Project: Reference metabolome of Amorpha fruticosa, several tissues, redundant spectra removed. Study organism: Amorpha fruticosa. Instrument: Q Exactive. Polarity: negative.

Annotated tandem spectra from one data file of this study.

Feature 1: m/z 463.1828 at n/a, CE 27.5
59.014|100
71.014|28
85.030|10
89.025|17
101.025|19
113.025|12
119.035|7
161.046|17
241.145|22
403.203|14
Main product ions: 241.145 C13H21O4-, 101.025 C4H5O3-, 71.014 C3H3O2-, 59.014 C2H3O2-. Ion formula C20H31O12-; adduct and structure open.

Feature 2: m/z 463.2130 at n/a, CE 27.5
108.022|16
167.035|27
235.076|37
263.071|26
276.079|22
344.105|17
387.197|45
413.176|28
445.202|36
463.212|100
Assigned ions: 387.197 C26H27O3-, 235.076 C16H11O2-. Ion C28H31O6-, likely [M-H]- of C28H32O6; structure open.

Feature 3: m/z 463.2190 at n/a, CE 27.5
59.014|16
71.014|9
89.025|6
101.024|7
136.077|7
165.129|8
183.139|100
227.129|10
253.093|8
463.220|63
Fragment formulas: 227.129 C12H19O4-, 183.139 C11H19O2-, 59.014 C2H3O2-. Ion formula C21H35O11-; adduct and structure open.

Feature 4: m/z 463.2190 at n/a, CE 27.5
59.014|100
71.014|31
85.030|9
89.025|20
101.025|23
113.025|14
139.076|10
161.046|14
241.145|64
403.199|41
Fragments: 403.199 C19H31O9-, 241.145 C13H21O4-, 101.025 C4H5O3-, 89.025 C3H5O3-, 71.014 C3H3O2-, 59.014 C2H3O2-. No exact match. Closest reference: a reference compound, CC(O)C=CC1C(C)C(OC2OC(CO)C(O)C(O)C2O)C(O)CC1(C)C ([M+CH3COO]- 449.2392), shifted by +13.9793 (+O -H2). 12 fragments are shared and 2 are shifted. Ion C21H35O11-, neutral C19H32O9. The link is tentative.

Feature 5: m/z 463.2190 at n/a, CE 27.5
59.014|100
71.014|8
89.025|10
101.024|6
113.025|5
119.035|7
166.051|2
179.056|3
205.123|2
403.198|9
Fragment formulas: 403.198 C19H31O9-, 119.035 C4H7O4-, 101.024 C4H5O3-, 89.025 C3H5O3-, 71.014 C3H3O2-, 59.014 C2H3O2-. Ion formula C21H35O11-; adduct and structure open. Class: Prenol lipids.

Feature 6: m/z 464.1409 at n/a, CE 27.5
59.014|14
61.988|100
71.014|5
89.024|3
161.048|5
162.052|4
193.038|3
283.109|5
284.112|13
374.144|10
Fragment formulas: 71.014 C3H3O2-, 59.014 C2H3O2-. Formula only (level 4): ion C18H26NO13-; adduct uncertain.

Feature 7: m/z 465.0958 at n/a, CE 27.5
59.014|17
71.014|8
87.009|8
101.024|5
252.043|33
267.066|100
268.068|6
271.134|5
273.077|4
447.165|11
Main product ions: 267.066 C16H11O4-, 71.014 C3H3O2-, 59.014 C2H3O2-. [M+Cl]- of C22H22O9: Ononin, COc1ccc(-c2coc3cc(OC4OC(CO)C(O)C(O)C4O)ccc3c2=O)cc1, or an isomer much like it. Class: Isoflavonoids.
Ranked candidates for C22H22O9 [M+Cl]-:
Ononin, COc1ccc(-c2coc3cc(OC4OC(CO)C(O)C(O)C4O)ccc3c2=O)cc1 (0.45)
COc1ccc2c(=O)c(-c3ccc(OC4OC(CO)C(O)C(O)C4O)cc3)coc2c1 (0.13)
none of these (0.42)

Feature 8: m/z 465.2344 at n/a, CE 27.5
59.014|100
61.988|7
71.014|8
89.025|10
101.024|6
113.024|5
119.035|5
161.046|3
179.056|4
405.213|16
Fragment formulas: 405.213 C19H33O9-, 59.014 C2H3O2-. Ion formula C21H37O11-; adduct and structure open.

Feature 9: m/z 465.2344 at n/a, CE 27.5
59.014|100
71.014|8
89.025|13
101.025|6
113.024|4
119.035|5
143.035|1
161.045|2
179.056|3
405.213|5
Assigned ions: 405.213 C19H33O9-, 119.035 C4H7O4-, 101.025 C4H5O3-, 89.025 C3H5O3-, 71.014 C3H3O2-, 59.014 C2H3O2-. Ion formula C21H37O11-; adduct and structure open.

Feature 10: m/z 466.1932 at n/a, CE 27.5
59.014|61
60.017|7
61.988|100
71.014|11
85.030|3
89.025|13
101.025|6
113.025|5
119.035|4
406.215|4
Fragment formulas: 113.025 C5H5O3-, 101.025 C4H5O3-, 89.025 C3H5O3-, 71.014 C3H3O2-, 59.014 C2H3O2-. Formula only (level 4): ion C19H32NO12-; adduct uncertain.

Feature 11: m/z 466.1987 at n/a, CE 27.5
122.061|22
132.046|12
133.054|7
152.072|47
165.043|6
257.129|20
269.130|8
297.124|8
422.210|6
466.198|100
Fragment formulas: 257.129 C15H17N2O2-, 152.072 C8H10NO2-, 122.061 C7H8NO-. Ion C25H28N3O6-, likely [M-H]- of C25H29N3O6; structure open.

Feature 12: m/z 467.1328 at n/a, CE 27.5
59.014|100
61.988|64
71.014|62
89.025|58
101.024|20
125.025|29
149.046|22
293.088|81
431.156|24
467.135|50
Fragments: 293.088 C11H17O9-, 59.014 C2H3O2-. Ion formula C19H28ClO11-; adduct and structure open.

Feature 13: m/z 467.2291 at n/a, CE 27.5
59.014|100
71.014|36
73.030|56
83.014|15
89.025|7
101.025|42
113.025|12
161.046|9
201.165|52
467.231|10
Main product ions: 73.030 C3H5O2-, 59.014 C2H3O2-. Best ion formula, uncertain: C24H35O9-.

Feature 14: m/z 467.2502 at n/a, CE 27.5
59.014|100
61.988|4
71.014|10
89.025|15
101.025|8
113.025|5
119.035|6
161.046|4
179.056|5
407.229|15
Fragments: 407.229 C19H35O9-, 59.014 C2H3O2-. Ion formula C21H39O11-; adduct and structure open.

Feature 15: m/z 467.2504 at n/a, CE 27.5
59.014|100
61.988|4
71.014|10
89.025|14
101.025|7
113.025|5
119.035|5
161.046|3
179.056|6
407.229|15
Assigned ions: 407.229 C19H35O9-, 59.014 C2H3O2-. Ion formula C21H39O11-; adduct and structure open.

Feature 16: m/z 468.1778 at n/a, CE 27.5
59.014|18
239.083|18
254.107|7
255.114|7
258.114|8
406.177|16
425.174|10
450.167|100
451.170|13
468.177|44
Main product ions: 450.167 C24H24N3O6-, 59.014 C2H3O2-. Ion C24H26N3O7-, likely [M-H]- of C24H27N3O7; structure open.

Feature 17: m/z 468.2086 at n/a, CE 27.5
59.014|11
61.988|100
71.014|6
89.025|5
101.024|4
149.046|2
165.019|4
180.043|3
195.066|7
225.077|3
Fragment formulas: 195.066 C10H11O4-, 59.014 C2H3O2-. Level 4: C19H34NO12-.

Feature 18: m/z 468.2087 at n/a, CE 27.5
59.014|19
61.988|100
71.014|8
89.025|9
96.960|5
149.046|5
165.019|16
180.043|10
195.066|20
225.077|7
Main product ions: 225.077 C11H13O5-, 195.066 C10H11O4-, 165.019 C8H5O4-, 89.025 C3H5O3-, 71.014 C3H3O2-, 59.014 C2H3O2-. The ion is best explained as C19H34NO12-.

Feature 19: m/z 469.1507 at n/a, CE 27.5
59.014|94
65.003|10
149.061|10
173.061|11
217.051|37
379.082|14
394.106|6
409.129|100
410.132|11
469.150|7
Best ion formula, uncertain: C25H25O9-.

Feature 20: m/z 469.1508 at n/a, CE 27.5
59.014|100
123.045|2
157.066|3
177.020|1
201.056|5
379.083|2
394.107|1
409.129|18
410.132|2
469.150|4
Peaks explained: 409.129 C23H21O7-, 201.056 C12H9O3-, 59.014 C2H3O2-. Best ion formula, uncertain: C25H25O9-.

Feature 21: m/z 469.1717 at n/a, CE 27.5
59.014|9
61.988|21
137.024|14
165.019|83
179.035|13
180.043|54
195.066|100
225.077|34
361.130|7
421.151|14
Peaks explained: 421.151 C21H25O9-, 225.077 C11H13O5-, 195.066 C10H11O4-, 179.035 C9H7O4-, 165.019 C8H5O4-, 137.024 C7H5O3-. Ion formula C22H29O11-; adduct and structure open.

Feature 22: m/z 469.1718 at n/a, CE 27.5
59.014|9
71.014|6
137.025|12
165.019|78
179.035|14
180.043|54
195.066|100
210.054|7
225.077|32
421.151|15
Peaks explained: 421.151 C21H25O9-, 225.077 C11H13O5-, 195.066 C10H11O4-, 179.035 C9H7O4-, 165.019 C8H5O4-, 137.025 C7H5O3-. Ion C22H29O11-, likely [M-H]- of C22H30O11; structure open.
Ranked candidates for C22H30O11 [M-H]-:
COc1cc(C(O)C(CO)Oc2c(OC)cc(C(O)C(O)CO)cc2OC)cc(OC)c1O (in silico) (0.19)
none of these (0.81)

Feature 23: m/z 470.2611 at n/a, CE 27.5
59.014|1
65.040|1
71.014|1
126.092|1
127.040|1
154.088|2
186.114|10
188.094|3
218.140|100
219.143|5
Fragments: 218.140 C10H20NO4-, 186.114 C9H16NO3-. Level 4: C20H40NO11-.

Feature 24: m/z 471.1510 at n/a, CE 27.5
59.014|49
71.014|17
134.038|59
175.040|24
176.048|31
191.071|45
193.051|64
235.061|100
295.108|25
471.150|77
Fragments: 235.061 C12H11O5-, 193.051 C10H9O4-, 59.014 C2H3O2-. Ion C21H27O12-, likely [M-H]- of C21H28O12; structure open.

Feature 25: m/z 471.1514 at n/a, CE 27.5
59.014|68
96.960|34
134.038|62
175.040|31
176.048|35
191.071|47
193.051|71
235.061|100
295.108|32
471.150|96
Fragments: 235.061 C12H11O5-, 193.051 C10H9O4-, 191.071 C11H11O3-, 59.014 C2H3O2-. Ion C21H27O12-, likely [M-H]- of C21H28O12; structure open.

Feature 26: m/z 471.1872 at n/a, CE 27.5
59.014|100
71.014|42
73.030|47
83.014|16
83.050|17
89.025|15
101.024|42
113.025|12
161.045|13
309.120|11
Main product ions: 101.024 C4H5O3-, 83.050 C5H7O-, 83.014 C4H3O2-, 73.030 C3H5O2-, 71.014 C3H3O2-, 59.014 C2H3O2-. Ion C22H31O11-, likely [M-H]- of C22H32O11; structure open.

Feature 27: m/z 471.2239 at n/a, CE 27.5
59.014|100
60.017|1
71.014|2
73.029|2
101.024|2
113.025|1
Formula only (level 4): C23H36O10, [M-H]-.

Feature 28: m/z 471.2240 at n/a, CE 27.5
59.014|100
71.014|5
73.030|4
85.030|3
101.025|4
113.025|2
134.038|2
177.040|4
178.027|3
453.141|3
Fragment formulas: 101.025 C4H5O3-, 71.014 C3H3O2-, 59.014 C2H3O2-. Best formula C23H36O10 as [M-H]-; not identified further.

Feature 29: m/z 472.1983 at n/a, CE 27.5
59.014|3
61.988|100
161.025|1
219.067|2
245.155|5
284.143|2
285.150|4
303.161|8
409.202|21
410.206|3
Fragment formulas: 303.161 C18H23O4-, 285.150 C18H21O3-, 245.155 C16H21O2-. The ion is best explained as C25H30NO8-.

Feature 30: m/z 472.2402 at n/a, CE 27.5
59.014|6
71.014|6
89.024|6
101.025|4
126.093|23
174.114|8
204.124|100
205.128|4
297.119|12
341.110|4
Peaks explained: 297.119 C11H21O9-, 204.124 C9H18NO4-, 174.114 C8H16NO3-, 126.093 C7H12NO-, 89.024 C3H5O3-, 59.014 C2H3O2-. Level 4: C19H38NO12-.

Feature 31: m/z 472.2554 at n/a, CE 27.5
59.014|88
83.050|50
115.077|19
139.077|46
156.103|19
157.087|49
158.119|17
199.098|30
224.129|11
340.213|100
Fragment formulas: 340.213 C18H30NO5-, 83.050 C5H7O-, 59.014 C2H3O2-. Ion C23H38NO9-, likely [M-H]- of C23H39NO9; structure open.

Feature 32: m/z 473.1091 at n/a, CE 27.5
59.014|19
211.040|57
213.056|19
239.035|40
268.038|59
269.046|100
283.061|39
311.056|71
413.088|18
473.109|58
Peaks explained: 311.056 C17H11O6-, 269.046 C15H9O5-. Ion formula C23H21O11-; adduct and structure open.

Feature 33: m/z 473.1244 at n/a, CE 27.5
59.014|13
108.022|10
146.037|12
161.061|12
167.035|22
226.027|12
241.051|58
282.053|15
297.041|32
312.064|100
Assigned ions: 297.041 C16H9O6-, 241.051 C14H9O4-, 167.035 C8H7O4-, 161.061 C10H9O2-, 59.014 C2H3O2-. Best ion formula, uncertain: C27H21O8-.

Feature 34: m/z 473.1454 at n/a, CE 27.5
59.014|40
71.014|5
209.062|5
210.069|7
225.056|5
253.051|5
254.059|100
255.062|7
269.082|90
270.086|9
Assigned ions: 269.082 C16H13O4-, 253.051 C15H9O4-, 225.056 C14H9O3-, 209.062 C14H9O2-, 71.014 C3H3O2-, 59.014 C2H3O2-. Ion C24H25O10-, likely [M-H]- of C24H26O10; structure open. Class: Isoflavonoids.

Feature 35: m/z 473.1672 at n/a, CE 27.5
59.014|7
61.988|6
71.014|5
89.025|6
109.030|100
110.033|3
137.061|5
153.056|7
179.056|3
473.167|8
Main product ions: 153.056 C8H9O3-, 137.061 C8H9O2-, 109.030 C6H5O2-, 89.025 C3H5O3-, 71.014 C3H3O2-, 59.014 C2H3O2-. Ion C21H29O12-, likely [M-H]- of C21H30O12; structure open.

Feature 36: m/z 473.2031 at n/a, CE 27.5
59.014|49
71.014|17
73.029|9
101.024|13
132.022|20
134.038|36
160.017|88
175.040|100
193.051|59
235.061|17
Assigned ions: 235.061 C12H11O5-, 193.051 C10H9O4-, 175.040 C10H7O3-, 59.014 C2H3O2-. Ion C22H33O11-; neutral C22H34O11, RDBE 6; structure open.

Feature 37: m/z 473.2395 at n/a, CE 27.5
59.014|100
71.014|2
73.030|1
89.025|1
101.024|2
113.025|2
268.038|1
Best ion formula, uncertain: C23H37O10-.

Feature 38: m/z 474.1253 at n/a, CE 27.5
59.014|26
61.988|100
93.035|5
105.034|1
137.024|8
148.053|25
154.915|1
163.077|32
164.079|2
Assigned ions: 163.077 C10H11O2-, 137.024 C7H5O3-, 93.035 C6H5O-, 59.014 C2H3O2-. Precursor ion composition C19H24NO13-; no structure assigned.
